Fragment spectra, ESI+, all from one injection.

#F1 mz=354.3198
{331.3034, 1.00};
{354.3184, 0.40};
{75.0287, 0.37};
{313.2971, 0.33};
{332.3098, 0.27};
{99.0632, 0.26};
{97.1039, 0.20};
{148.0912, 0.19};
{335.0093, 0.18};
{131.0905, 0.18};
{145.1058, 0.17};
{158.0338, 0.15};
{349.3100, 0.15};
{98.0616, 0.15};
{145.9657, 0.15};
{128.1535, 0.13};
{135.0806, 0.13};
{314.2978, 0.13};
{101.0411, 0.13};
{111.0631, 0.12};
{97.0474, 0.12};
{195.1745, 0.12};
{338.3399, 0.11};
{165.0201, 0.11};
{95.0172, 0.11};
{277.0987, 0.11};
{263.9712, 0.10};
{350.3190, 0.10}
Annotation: No confident match or formula. Retention time: 596 s.

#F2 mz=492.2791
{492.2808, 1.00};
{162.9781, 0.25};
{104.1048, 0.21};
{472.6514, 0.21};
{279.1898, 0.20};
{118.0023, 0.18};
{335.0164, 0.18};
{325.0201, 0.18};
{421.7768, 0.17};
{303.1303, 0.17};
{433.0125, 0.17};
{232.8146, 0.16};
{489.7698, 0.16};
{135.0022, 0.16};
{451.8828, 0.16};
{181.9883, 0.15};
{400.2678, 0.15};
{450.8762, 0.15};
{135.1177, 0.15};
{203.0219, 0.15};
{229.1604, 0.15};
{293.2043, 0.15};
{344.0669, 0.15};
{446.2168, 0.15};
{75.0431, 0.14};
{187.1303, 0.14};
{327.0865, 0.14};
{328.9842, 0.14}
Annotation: No confident match or formula. Retention time: 547 s.

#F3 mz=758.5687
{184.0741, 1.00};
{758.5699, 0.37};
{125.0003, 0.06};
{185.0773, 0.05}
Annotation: Level 3: PC 34:2 | C42H80NO8P | [M+H]+. Sum composition; the individual chains are not resolved. Retention time: 587 s.
Peak assignments: 758.5699 C42H81NO8P+ (precursor); 184.0741 C5H15NO4P+; 125.0003 C2H6O4P+

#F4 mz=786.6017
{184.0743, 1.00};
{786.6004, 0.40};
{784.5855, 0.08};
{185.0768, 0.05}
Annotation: Fragments are those of a phosphatidylcholine. Mass fits PC 36:2, C44H84NO8P, as [M+H]+. Only the total of carbons and double bonds is known. Retention time: 538 s.
Peak assignments: 786.6004 C44H85NO8P+ (precursor); 184.0743 C5H15NO4P+

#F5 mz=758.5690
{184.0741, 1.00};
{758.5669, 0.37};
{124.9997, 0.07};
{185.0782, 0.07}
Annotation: PC 34:2, C42H80NO8P, [M+H]+; phosphatidylcholine by its class-specific fragments. Retention time: 555 s.
Peak assignments: 758.5669 C42H81NO8P+ (precursor); 184.0741 C5H15NO4P+; 124.9997 C2H6O4P+

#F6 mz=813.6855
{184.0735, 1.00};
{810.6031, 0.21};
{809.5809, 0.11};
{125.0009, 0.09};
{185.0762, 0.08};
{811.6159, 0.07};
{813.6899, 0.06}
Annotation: Likely formula C47H93N2O6P ([M+H]+, ion C47H94N2O6P+). Class: Sphingolipids. Retention time: 567 s.
Peak assignments: 813.6899 C47H94N2O6P+ (precursor); 184.0735 C5H15NO4P+; 125.0009 C2H6O4P+

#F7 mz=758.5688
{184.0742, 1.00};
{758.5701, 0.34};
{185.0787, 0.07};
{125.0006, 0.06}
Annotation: Fragments are those of a phosphatidylcholine. Mass fits PC 34:2, C42H80NO8P, as [M+H]+. Only the total of carbons and double bonds is known. Retention time: 556 s.
Peak assignments: 758.5701 C42H81NO8P+ (precursor); 184.0742 C5H15NO4P+; 125.0006 C2H6O4P+

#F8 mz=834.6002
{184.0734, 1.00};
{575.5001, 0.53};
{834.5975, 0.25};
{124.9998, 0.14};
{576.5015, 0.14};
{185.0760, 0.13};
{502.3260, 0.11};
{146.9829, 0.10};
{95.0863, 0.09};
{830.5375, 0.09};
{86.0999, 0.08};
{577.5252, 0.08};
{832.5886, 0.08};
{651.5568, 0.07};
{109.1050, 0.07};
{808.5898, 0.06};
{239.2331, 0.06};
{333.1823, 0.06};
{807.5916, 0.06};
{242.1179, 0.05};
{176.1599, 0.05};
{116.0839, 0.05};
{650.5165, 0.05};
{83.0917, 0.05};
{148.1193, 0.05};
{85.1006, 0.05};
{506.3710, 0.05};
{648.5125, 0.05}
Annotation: Lipid PC 40:6 (C48H84NO8P, [M+H]+); chains and positions are not fixed. Retention time: 579 s.
Peak assignments: 834.5975 C48H85NO8P+ (precursor); 808.5898 C46H83NO8P+ loss of C2H2; 807.5916 C47H84O8P+ loss of HCN; 502.3260 C30H47O4P+•; 184.0734 C5H15NO4P+; 124.9998 C2H6O4P+; 95.0863 C7H11+

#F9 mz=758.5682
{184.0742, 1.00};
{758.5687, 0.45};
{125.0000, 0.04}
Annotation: Lipid: PC 34:2 (C42H80NO8P, [M+H]+). Retention time: 525 s.
Peak assignments: 758.5687 C42H81NO8P+ (precursor); 184.0742 C5H15NO4P+; 125.0000 C2H6O4P+

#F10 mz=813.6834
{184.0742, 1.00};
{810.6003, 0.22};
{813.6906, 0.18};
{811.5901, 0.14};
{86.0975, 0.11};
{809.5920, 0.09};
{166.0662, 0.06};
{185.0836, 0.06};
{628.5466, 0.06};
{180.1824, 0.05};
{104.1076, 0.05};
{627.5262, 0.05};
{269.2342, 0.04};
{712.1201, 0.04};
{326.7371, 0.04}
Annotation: Lipid: SM 42:2;O2 (C47H93N2O6P, [M+H]+). Retention time: 542 s.
Peak assignments: 813.6906 C47H94N2O6P+ (precursor); 628.5466 C37H75NO4P+ loss of C10H19NO2; 627.5262 C36H72N2O4P+ loss of C11H22O2; 184.0742 C5H15NO4P+; 166.0662 C12H8N+; 104.1076 C5H14NO+; 86.0975 C5H12N+

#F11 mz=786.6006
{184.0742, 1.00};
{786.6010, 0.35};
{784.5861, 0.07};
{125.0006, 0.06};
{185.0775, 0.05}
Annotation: PC 36:2, C44H84NO8P, [M+H]+; phosphatidylcholine by its class-specific fragments. Sum composition; the individual chains are not resolved. Retention time: 566 s.
Peak assignments: 786.6010 C44H85NO8P+ (precursor); 184.0742 C5H15NO4P+; 125.0006 C2H6O4P+

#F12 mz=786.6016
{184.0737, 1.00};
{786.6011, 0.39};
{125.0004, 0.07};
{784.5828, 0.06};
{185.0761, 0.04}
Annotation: [M+H]+ of PC 36:2, C44H84NO8P (rule-based lipid annotation). Sum composition; the individual chains are not resolved. Retention time: 508 s.
Peak assignments: 786.6011 C44H85NO8P+ (precursor); 184.0737 C5H15NO4P+; 125.0004 C2H6O4P+

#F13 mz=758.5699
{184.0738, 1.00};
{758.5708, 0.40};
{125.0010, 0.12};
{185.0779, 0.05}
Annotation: [M+H]+ of PC 34:2, C42H80NO8P (rule-based lipid annotation). Only the total of carbons and double bonds is known. Retention time: 526 s.
Peak assignments: 758.5708 C42H81NO8P+ (precursor); 184.0738 C5H15NO4P+; 125.0010 C2H6O4P+

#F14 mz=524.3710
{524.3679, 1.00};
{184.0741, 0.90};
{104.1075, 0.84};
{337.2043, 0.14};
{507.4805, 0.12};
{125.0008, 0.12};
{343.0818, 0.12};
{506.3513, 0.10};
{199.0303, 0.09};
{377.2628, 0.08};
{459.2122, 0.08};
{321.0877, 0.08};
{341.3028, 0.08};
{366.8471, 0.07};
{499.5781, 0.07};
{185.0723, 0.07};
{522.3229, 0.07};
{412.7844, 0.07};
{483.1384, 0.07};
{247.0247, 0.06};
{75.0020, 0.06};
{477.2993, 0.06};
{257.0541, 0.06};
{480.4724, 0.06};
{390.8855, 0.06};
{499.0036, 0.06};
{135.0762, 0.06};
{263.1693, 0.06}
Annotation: Lipid: LPC 18:0 (C26H54NO7P, [M+H]+). The spectrum gives chain length, not branching or attachment site. Retention time: 550 s.
Peak assignments: 184.0741 C5H15NO4P+; 125.0008 C2H6O4P+; 104.1075 C5H14NO+

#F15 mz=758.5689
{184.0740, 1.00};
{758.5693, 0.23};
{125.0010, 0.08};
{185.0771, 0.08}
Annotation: [M+H]+ of PC 34:2, C42H80NO8P (rule-based lipid annotation). Retention time: 558 s.
Peak assignments: 758.5693 C42H81NO8P+ (precursor); 184.0740 C5H15NO4P+; 125.0010 C2H6O4P+

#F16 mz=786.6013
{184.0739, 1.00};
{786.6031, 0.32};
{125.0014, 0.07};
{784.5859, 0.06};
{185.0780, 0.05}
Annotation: Fragments are those of a phosphatidylcholine. Mass fits PC 36:2, C44H84NO8P, as [M+H]+. Only the total of carbons and double bonds is known. Retention time: 507 s.
Peak assignments: 786.6031 C44H85NO8P+ (precursor); 184.0739 C5H15NO4P+; 125.0014 C2H6O4P+

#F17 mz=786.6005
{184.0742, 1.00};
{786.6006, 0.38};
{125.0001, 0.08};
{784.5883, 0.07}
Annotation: Fragments are those of a phosphatidylcholine. Mass fits PC 36:2, C44H84NO8P, as [M+H]+. Sum composition; the individual chains are not resolved. Retention time: 537 s.
Peak assignments: 786.6006 C44H85NO8P+ (precursor); 184.0742 C5H15NO4P+; 125.0001 C2H6O4P+

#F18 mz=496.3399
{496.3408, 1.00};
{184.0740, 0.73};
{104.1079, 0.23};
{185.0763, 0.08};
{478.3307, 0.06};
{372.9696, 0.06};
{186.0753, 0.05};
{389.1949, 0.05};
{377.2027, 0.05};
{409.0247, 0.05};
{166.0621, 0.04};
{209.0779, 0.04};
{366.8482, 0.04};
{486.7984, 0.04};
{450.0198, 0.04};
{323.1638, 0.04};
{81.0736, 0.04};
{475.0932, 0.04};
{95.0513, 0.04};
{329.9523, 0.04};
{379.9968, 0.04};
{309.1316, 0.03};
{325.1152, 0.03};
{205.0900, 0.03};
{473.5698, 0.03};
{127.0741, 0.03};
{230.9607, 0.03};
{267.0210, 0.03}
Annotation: [M+H]+ of LPC 16:0, C24H50NO7P (rule-based lipid annotation). Retention time: 502 s.
Peak assignments: 496.3408 C24H51NO7P+ (precursor); 478.3307 C24H49NO6P+ loss of H2O; 323.1638 C14H28O6P+ loss of C10H23NO; 184.0740 C5H15NO4P+; 104.1079 C5H14NO+

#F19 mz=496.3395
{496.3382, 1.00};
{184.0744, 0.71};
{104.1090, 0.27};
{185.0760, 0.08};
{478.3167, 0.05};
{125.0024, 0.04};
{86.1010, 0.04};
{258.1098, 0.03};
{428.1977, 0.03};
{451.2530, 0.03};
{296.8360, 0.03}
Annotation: lysophosphatidylcholine; LPC 16:0; C24H50NO7P; [M+H]+. The spectrum gives chain length, not branching or attachment site. Retention time: 503 s.
Peak assignments: 496.3382 C24H51NO7P+ (precursor); 184.0744 C5H15NO4P+

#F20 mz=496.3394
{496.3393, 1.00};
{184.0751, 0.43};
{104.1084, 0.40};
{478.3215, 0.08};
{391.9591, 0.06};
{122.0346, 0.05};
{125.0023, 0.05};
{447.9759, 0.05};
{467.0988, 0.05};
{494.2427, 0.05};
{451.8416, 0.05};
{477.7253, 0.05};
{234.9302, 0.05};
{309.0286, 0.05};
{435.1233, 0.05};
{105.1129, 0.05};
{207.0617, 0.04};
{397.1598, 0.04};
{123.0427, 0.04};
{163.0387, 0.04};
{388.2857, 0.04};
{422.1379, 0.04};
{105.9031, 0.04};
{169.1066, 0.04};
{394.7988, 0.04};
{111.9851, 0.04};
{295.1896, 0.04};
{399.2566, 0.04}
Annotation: [M+H]+ of LPC 16:0, C24H50NO7P (rule-based lipid annotation). Retention time: 504 s.
Peak assignments: 496.3393 C24H51NO7P+ (precursor); 388.2857 C24H38NO3+ loss of H13O4P; 184.0751 C5H15NO4P+; 104.1084 C5H14NO+

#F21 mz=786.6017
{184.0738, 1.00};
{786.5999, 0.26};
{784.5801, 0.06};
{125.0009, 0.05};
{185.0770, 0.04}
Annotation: Level 3: PC 36:2 | C44H84NO8P | [M+H]+. Only the total of carbons and double bonds is known. Retention time: 510 s.
Peak assignments: 786.5999 C44H85NO8P+ (precursor); 184.0738 C5H15NO4P+; 125.0009 C2H6O4P+

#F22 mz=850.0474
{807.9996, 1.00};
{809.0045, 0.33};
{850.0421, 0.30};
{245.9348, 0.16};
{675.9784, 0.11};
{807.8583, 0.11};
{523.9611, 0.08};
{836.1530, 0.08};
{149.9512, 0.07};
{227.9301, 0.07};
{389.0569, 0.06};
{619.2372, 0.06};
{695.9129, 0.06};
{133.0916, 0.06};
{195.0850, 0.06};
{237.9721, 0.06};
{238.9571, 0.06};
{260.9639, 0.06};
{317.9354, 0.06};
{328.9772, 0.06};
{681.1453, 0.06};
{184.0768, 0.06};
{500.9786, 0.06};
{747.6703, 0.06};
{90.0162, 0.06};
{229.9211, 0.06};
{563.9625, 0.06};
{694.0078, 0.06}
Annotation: No confident match or formula. Retention time: 527 s.

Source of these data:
Acquired on: maXis 4G
Study design: Plasma from portal vein and peripheral blood of germ-free and specific-pathogen-free mice was profiled to see how the gut microbiota shapes circulating metabolites such as bile acids. Each sample was run undiluted and at 10x dilution.
Run type: blank
Dataset: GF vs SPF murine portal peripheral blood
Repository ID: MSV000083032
